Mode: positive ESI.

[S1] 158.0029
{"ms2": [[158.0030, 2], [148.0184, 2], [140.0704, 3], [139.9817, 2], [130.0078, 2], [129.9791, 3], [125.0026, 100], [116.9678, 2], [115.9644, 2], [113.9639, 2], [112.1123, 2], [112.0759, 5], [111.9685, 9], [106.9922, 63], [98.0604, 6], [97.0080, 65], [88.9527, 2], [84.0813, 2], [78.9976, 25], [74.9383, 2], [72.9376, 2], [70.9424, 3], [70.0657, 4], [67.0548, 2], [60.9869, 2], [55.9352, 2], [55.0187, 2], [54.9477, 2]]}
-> Unassigned. It comes off at 0.8 min.

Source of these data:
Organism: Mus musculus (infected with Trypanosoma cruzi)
Acquired on: Q Exactive
Sample: health: acute Chagas disease; latitude and longitude as deposited: 35.19 N, 97.44 W; material: blood plasma; method: polar C18, positive mode, Q Exactive; treatment: benznidazole; extract: methanol (100%)
Study: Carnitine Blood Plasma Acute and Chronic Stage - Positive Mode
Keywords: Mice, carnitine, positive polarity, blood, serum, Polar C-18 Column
